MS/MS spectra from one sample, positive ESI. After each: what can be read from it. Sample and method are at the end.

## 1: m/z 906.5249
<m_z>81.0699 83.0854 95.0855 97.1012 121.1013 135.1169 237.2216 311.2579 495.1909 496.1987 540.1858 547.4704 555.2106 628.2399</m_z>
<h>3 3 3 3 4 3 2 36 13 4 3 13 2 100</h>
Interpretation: Unknown. Eluted at 574 s.

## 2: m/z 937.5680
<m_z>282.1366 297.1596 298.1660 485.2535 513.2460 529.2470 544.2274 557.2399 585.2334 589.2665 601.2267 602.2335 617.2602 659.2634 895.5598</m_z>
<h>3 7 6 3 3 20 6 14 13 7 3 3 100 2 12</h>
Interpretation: Unassigned. Eluted at 652 s.

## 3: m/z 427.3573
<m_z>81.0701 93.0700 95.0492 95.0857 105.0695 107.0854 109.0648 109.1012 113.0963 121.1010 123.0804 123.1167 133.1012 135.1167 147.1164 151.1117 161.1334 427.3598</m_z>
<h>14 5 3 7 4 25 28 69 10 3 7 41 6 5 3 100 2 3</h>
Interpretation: Composition C29H47O2+; not identified further. Likely class: Prenol lipids. Estimated probability 0.99. Eluted at 532 s.
Peak formulas, by exact mass: 81.0701 = C6H9+; 93.0700 = C7H9+; 95.0857 = C7H11+; 107.0854 = C8H11+; 109.0648 = C7H9O+; 109.1012 = C8H13+; 113.0963 = C7H13O+; 123.0804 = C8H11O+; 123.1167 = C9H15+; 133.1012 = C10H13+; 135.1167 = C10H15+; 151.1117 = C10H15O+; 427.3598 = precursor

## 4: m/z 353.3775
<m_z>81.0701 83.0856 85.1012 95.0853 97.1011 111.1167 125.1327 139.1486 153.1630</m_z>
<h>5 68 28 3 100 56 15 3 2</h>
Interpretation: Composition C24H49O+; not identified further. Estimated probability 0.97. Eluted at 554 s.
Peak formulas, by exact mass: 81.0701 = C6H9+; 83.0856 = C6H11+; 85.1012 = C6H13+; 97.1011 = C7H13+; 111.1167 = C8H15+; 125.1327 = C9H17+

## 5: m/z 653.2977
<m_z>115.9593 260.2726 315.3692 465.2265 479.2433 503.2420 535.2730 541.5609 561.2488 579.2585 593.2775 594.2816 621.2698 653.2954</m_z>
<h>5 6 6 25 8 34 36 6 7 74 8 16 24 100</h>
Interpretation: Likely formula C37H40N4O7 ([M+H]+, ion C37H41N4O7+). Estimated probability 0.95. Eluted at 539 s.
Candidates for C37H40N4O7 [M+H]+, with the chance of each: C=Cc1c(C)c2cc3nc(c4c5nc(cc6[nH]c(cc1[nH]2)c(C)c6CC)C(C)=C5C(=O)OC4(OC)C(=O)OC)C(CCC(=O)OC)C3C: 0.27; C=Cc1c2[nH]c(c1C)C=C1N=C(C(=C(O)C(=O)OC)C3=NC(=CC4=NC(=C2)C(C)=C4CC)C(C)=C3C(=O)OC)C(CCC(=O)OC)C1C: 0.24; CCC1=C(C=O)c2cc3[nH]c(cc4nc(c5c6[nH]c(cc1n2)c(C)c6C(=O)C5(OC)C(=O)OC)C(CCC(=O)OC)C4C)c(C)c3CC (in silico): 0.03; something else: 0.46
Peak formulas, by exact mass: 465.2265 = C28H33O6+; 503.2420 = C31H35O6+; 535.2730 = C35H37NO4+•; 561.2488 = C34H33N4O4+ (loss of C3H8O3); 579.2585 = C34H35N4O5+ (loss of C3H6O2); 594.2816 = C35H38N4O5+•; 621.2698 = C36H37N4O6+ (loss of CH4O); 653.2954 = precursor

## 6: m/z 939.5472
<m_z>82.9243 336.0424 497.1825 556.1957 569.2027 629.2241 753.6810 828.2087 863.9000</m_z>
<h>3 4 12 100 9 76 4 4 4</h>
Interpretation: No confident match or formula. Eluted at 570 s.

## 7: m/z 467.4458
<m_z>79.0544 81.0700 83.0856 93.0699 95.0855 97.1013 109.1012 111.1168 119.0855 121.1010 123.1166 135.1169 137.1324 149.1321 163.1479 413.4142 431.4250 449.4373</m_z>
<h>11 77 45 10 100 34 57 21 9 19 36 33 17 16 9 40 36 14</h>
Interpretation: Likely formula C30H58O3 ([M+H]+, ion C30H59O3+). Likely class: Fatty Acyls. Estimated probability 0.77. Eluted at 604 s.
Peak formulas, by exact mass: 79.0544 = C6H7+; 81.0700 = C6H9+; 83.0856 = C6H11+; 93.0699 = C7H9+; 95.0855 = C7H11+; 97.1013 = C7H13+; 109.1012 = C8H13+; 111.1168 = C8H15+; 119.0855 = C9H11+; 121.1010 = C9H13+; 123.1166 = C9H15+; 135.1169 = C10H15+; 137.1324 = C10H17+; 149.1321 = C11H17+; 163.1479 = C12H19+; 413.4142 = C30H53+ (loss of 3 H2O); 431.4250 = C30H55O+ (loss of 2 H2O)

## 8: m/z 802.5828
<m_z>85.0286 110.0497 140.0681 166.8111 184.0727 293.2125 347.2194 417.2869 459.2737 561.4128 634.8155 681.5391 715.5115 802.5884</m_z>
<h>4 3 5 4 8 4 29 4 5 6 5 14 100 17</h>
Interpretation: Unassigned. Eluted at 541 s.

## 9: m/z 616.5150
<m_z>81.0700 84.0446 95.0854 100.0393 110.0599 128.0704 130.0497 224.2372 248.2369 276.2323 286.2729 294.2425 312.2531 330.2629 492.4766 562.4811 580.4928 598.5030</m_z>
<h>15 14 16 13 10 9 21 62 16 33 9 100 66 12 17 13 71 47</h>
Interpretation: Likely formula C35H69NO7 ([M+H]+, ion C35H70NO7+). Estimated probability 0.72. Eluted at 560 s.
Peak formulas, by exact mass: 81.0700 = C6H9+; 84.0446 = C4H6NO+; 95.0854 = C7H11+; 100.0393 = C4H6NO2+; 110.0599 = C6H8NO+; 128.0704 = C6H10NO2+; 130.0497 = C5H8NO3+; 224.2372 = C15H30N+; 248.2369 = C17H30N+; 276.2323 = C18H30NO+; 286.2729 = C17H36NO2+; 294.2425 = C18H32NO2+; 312.2531 = C18H34NO3+; 330.2629 = C18H36NO4+; 492.4766 = C32H62NO2+; 562.4811 = C35H64NO4+ (loss of 3 H2O); 580.4928 = C35H66NO5+ (loss of 2 H2O); 598.5030 = C35H68NO6+ (loss of H2O)

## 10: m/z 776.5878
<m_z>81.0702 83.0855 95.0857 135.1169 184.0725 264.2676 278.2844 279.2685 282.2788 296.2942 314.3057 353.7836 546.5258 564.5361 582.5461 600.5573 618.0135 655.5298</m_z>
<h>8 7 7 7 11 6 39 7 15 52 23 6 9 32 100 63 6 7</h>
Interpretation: Likely formula C42H81NO11 ([M+H]+, ion C42H82NO11+). Estimated probability 0.90. Eluted at 548 s.
Peak formulas, by exact mass: 81.0702 = C6H9+; 83.0855 = C6H11+; 95.0857 = C7H11+; 135.1169 = C10H15+; 184.0725 = C9H12O4+•; 264.2676 = C18H34N+; 278.2844 = C19H36N+; 279.2685 = C19H35O+; 282.2788 = C18H36NO+; 296.2942 = C19H38NO+; 314.3057 = C19H40NO2+; 546.5258 = C36H68NO2+; 564.5361 = C36H70NO3+; 582.5461 = C36H72NO4+; 600.5573 = C36H74NO5+

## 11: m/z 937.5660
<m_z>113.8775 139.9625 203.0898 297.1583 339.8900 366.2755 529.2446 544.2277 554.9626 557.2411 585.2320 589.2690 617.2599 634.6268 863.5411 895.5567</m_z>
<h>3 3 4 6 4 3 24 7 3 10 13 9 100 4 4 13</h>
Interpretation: No confident match or formula. Eluted at 650 s.

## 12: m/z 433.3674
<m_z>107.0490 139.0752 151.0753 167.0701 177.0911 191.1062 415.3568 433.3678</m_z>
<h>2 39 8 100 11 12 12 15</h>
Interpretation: Likely formula C28H48O3 ([M+H]+, ion C28H49O3+). Likely class: Prenol lipids. Estimated probability 0.87. Eluted at 666 s.
Candidates for C28H48O3 [M+H]+, with the chance of each: Cc1c(C)c2c(c(O)c1O)CCC(C)(CCCC(C)CCCC(C)CCCC(C)C)O2: 0.26; COc1cc2c(c(C)c1O)OC(C)(CCCC(C)CCCC(C)CCCC(C)C)CC2: 0.17; CC1=C(C)C2(O)OC(C)(CCCC(C)CCCC(C)CCCC(C)C)CCC2=CC1=O: 0.08; CCCCCCCCCCCCCCCCCCCCC1=C(C)C(=O)C=C(OC)C1=O (in silico): 0.05; something else: 0.44
Peak formulas, by exact mass: 139.0752 = C8H11O2+; 151.0753 = C9H11O2+; 167.0701 = C9H11O3+; 177.0911 = C11H13O2+; 191.1062 = C12H15O2+; 415.3568 = C28H47O2+ (loss of H2O); 433.3678 = precursor

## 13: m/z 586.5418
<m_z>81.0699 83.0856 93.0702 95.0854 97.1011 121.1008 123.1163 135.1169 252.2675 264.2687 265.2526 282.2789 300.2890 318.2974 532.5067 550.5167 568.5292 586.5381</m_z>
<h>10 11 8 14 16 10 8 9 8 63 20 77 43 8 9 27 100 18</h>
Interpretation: Lipid Cer 35:0;O4 (C35H71NO5, [M+H]+); chains and positions are not fixed. Estimated probability 0.92. Eluted at 613 s.
Peak formulas, by exact mass: 81.0699 = C6H9+; 83.0856 = C6H11+; 93.0702 = C7H9+; 95.0854 = C7H11+; 97.1011 = C7H13+; 121.1008 = C9H13+; 123.1163 = C9H15+; 135.1169 = C10H15+; 252.2675 = C17H34N+; 264.2687 = C18H34N+; 265.2526 = C18H33O+; 282.2789 = C18H36NO+; 300.2890 = C18H38NO2+; 532.5067 = C35H66NO2+ (loss of 3 H2O); 568.5292 = C35H70NO4+ (loss of H2O); 586.5381 = precursor

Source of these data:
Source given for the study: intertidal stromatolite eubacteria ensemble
MS platform: Q Exactive
Preparation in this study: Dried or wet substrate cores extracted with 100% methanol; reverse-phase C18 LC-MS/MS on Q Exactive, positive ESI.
Run details: core depth: bottom; material: stromatolite substrate core; setting: Middle of pool; time: day 2; extract: methanol (100%); method: C18 reverse phase, positive ESI, Q Exactive
Project: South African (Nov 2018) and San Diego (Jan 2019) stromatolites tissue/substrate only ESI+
